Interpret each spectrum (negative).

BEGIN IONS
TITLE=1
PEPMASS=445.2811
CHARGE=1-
57.035 2
59.014 6 C2H3O2-
73.029 20 C3H5O2-
85.029 3
87.009 4 C3H3O3-
101.025 100 C4H5O3-
255.234 4 C16H31O2-
END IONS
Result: Best ion formula, uncertain: C23H41O8-. (p = 0.51). Elutes at 6.5 min. CE 28.

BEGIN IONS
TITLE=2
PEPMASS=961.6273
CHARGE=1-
78.959 3
140.012 2
196.038 10 C5H11NO5P-
214.049 2
283.265 100 C18H35O2-
284.268 5
480.310 75 C23H47NO7P-
481.314 6
END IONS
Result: Ion formula C46H95N2O14P2-; adduct and structure open. Class: Glycerophospholipids. (p = 0.91). Elutes at 6.4 min. CE 28.

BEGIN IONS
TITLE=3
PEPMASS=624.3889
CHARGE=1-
57.035 8 C3H5O-
59.014 12 C2H3O2-
73.029 4
78.959 4 O3P-
87.009 5 C3H3O3-
87.045 2
99.046 9 C5H7O2-
101.025 100 C4H5O3-
102.028 2
113.061 4
140.012 6 C2H7NO4P-
196.039 7 C5H11NO5P-
255.232 6 C16H31O2-
283.265 61 C18H35O2-
284.267 4
480.310 14 C23H47NO7P-
564.332 10 C27H51NO9P- loss of C3H8O
606.337 3
624.385 45 C30H59NO10P- precursor
END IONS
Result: The ion is best explained as C30H59NO10P-. Elutes at 6.5 min. CE 28.

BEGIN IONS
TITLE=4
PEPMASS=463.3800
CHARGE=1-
57.035 29 C3H5O-
59.014 3 C2H3O2-
61.988 4
71.013 1
73.029 2 C3H5O2-
78.959 1
83.050 2 C5H7O-
87.009 2 C3H3O3-
97.066 1
99.045 2 C5H7O2-
101.024 4 C4H5O3-
113.061 2 C6H9O2-
140.012 1
160.841 1
215.113 2
215.136 2
255.232 2 C16H31O2-
283.264 3 C18H35O2-
300.973 2
303.955 1
349.349 6 C24H45O-
361.350 6
377.380 6 C26H49O- loss of C3H2O3
378.655 1
391.396 9 C27H51O- loss of C2O3
401.380 2 C28H49O- loss of CH2O3
419.391 31 C28H51O2- loss of CO2
420.392 3
445.372 2
463.380 100 C29H51O4- precursor
END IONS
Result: Ion formula C29H51O4-; adduct and structure open. (p = 0.94). Elutes at 6.4 min. CE 28.

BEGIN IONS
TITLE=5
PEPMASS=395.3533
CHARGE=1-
57.035 2 C3H5O-
83.050 1 C5H7O-
255.233 3 C16H31O2-
283.265 2 C18H35O2-
335.334 1
351.327 3 C23H43O2- loss of C2H4O
351.366 2
363.166 1
395.355 100 C25H47O3- precursor
END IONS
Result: Ion formula C25H47O3-; adduct and structure open. (p = 0.99). Elutes at 6.5 min. CE 28.

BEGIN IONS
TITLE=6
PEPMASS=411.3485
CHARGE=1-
59.014 1
111.045 1
148.044 1
255.233 12 C16H31O2-
256.236 1
300.975 1
306.281 1
349.349 10 C24H45O- loss of CH2O3
350.350 1
364.285 1
393.339 26 C25H45O3- loss of H2O
394.339 2
411.349 100 C25H47O4- precursor
END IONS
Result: Ion formula C25H47O4-; adduct and structure open. (p = 1.00). Elutes at 6.4 min. CE 28.

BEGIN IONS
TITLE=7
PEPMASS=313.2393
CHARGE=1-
75.008 100 C2H3O3-
255.233 34 C16H31O2- loss of C2H2O2
267.269 4
313.239 23 C18H33O4- precursor
END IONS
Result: Ion formula C18H33O4-; adduct and structure open. (p = 0.93). Elutes at 6.4 min. CE 28.

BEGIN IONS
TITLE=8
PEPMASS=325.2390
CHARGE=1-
279.233 100 C18H31O2- loss of CH2O2
280.237 4
END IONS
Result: Ion formula C19H33O4-; adduct and structure open. (p = 0.99). Elutes at 6.5 min. CE 28.

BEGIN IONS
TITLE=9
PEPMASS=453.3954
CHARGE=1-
57.035 2
59.014 63 C2H3O2-
73.029 2
83.050 1
111.046 2
155.035 3
213.977 1
255.233 16 C16H31O2-
256.237 2
395.354 11 C25H47O3- loss of C3H6O
435.389 5
453.398 100 C28H53O4- precursor
END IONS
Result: C28H53O4-; most likely C28H54O4 as [M-H]-. No structure assigned. (p = 0.85). Elutes at 6.3 min. CE 28.

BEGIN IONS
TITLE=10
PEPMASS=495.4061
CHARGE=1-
57.035 5 C3H5O-
59.014 3
73.029 3
87.009 3
421.371 4
433.408 3
437.364 100 C27H49O4- loss of C3H6O
438.368 10
449.402 3
451.418 3
459.386 5 C30H51O3- loss of 2 H2O
477.396 10 C30H53O4- loss of H2O
495.403 75 C30H55O5- precursor
END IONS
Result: Ion formula C30H55O5-; adduct and structure open. (p = 0.98). Elutes at 6.4 min. CE 28.

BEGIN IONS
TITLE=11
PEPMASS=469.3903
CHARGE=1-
57.035 7 C3H5O-
59.014 6 C2H3O2-
69.034 1
71.013 1
73.029 3 C3H5O2-
85.029 1
87.009 4 C3H3O3-
87.045 1
97.066 2 C6H9O-
99.046 1
113.025 1
127.040 1
143.072 1
164.837 2
255.233 10 C16H31O2-
281.249 2 C18H33O2-
297.245 1
300.949 1
339.291 6 C21H39O3-
353.309 2
381.339 37 C24H45O3- loss of C4H8O2
382.341 4
395.355 6 C25H47O3- loss of C3H6O2
407.391 10 C27H51O2- loss of CH2O3
408.392 1
409.369 3 C26H49O3- loss of C2H4O2
411.351 2
421.371 2
423.385 13 C27H51O3- loss of CH2O2
424.391 2
433.371 2 C28H49O3- loss of 2 H2O
435.385 1
441.393 1
451.380 14 C28H51O4- loss of H2O
452.384 2
469.391 100 C28H53O5- precursor
END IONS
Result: Ion formula C28H53O5-; adduct and structure open. (p = 0.99). Elutes at 6.4 min. CE 28.

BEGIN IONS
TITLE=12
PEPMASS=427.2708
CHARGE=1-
57.035 16 C3H5O-
59.014 30 C2H3O2-
71.013 9
73.029 13 C3H5O2-
83.049 6
87.009 26 C3H3O3-
97.066 8 C6H9O-
99.045 13 C5H7O2-
125.024 39 C6H5O3-
143.072 8 C7H11O3-
214.059 25
255.233 100 C16H31O2-
279.271 8
283.264 7 C18H35O2-
300.955 8
307.264 30 C20H35O2-
381.265 10 C22H37O5- loss of CH2O2
381.338 11
409.335 16
END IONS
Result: Best ion formula, uncertain: C23H39O7-. (p = 0.58). Elutes at 6.5 min. CE 28.

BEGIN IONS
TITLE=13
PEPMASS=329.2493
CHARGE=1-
59.014 4 C2H3O2-
87.009 1
97.066 1 C6H9O-
143.072 1
231.213 1 C17H27- loss of C5H6O2
251.202 1 C16H27O2- loss of C6H6
285.259 6 C21H33- loss of CO2
286.263 1
300.953 1
311.236 1
329.249 100 C22H33O2- precursor
END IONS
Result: Ion formula C22H33O2-; adduct and structure open. Class: Fatty Acyls. (p = 1.00). Elutes at 6.4 min. CE 28.

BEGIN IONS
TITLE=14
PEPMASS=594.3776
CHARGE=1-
78.959 3
224.070 10 C7H15NO5P-
283.265 2
309.281 100 C20H37O2-
310.284 6
534.358 59 C27H53NO7P- loss of C2H4O2
535.363 4
594.372 6 C29H57NO9P- precursor
END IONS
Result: lysophosphatidylcholine; LPC 20:1; C28H56NO7P; [M+HCOO]-. Elutes at 6.3 min. CE 28.

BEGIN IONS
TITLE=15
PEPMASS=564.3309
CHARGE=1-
57.035 4
78.959 2
101.025 100 C4H5O3-
140.012 3
196.038 5 C5H11NO5P-
283.265 45 C18H35O2-
284.267 2
480.311 11 C23H47NO7P- loss of C4H4O2
564.331 29 C27H51NO9P- precursor
END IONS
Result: Ion formula C27H51NO9P-; adduct and structure open. Class: Glycerophospholipids. (p = 1.00). Elutes at 6.4 min. CE 28.

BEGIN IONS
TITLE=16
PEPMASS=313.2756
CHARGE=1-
57.035 3 C3H5O-
59.014 9 C2H3O2-
73.029 4 C3H5O2-
75.008 6 C2H3O3-
83.050 2 C5H7O-
87.009 3 C3H3O3-
89.024 1
97.066 1
99.045 1
125.061 1
127.041 1
225.185 1
241.217 1
251.237 1
255.198 1 C15H27O3- loss of C4H10
255.233 2 C16H31O2- loss of C3H6O
267.236 1
267.270 31 C18H35O- loss of CH2O2
268.273 2
269.176 1
269.212 1
295.227 1
295.265 1
313.276 100 C19H37O3- precursor
END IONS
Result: Ion formula C19H37O3-; adduct and structure open. (p = 0.99). Elutes at 6.4 min. CE 28.

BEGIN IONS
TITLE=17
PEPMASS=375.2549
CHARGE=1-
57.035 27 C3H5O-
59.014 27 C2H3O2-
73.029 24 C3H5O2-
87.009 49 C3H3O3-
97.066 23 C6H9O-
99.046 16 C5H7O2-
113.061 15 C6H9O2-
122.834 10
143.071 31 C7H11O3-
300.948 21
300.981 14
323.782 14
329.161 41
329.249 100 C22H33O2- loss of CH2O2
368.909 11
END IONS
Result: Ion formula C23H35O4-; adduct and structure open. Class: Fatty Acyls. (p = 1.00). Elutes at 6.4 min. CE 28.

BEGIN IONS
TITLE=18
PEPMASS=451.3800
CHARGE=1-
59.014 1
112.843 1
112.852 1
300.969 1
389.380 5 C27H49O- loss of CH2O3
390.382 1
407.391 19 C27H51O2- loss of CO2
408.393 1
433.370 13 C28H49O3- loss of H2O
434.374 1
451.380 100 C28H51O4- precursor
END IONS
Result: Ion formula C28H51O4-; adduct and structure open. Class: Fatty Acyls. (p = 1.00). Elutes at 6.4 min. CE 28.

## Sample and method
Source: Mus musculus
Instrument: Thermo Q Exactive HF hybrid Orbitrap
Sample metadata: material: liver; medium: standard chow diet
Data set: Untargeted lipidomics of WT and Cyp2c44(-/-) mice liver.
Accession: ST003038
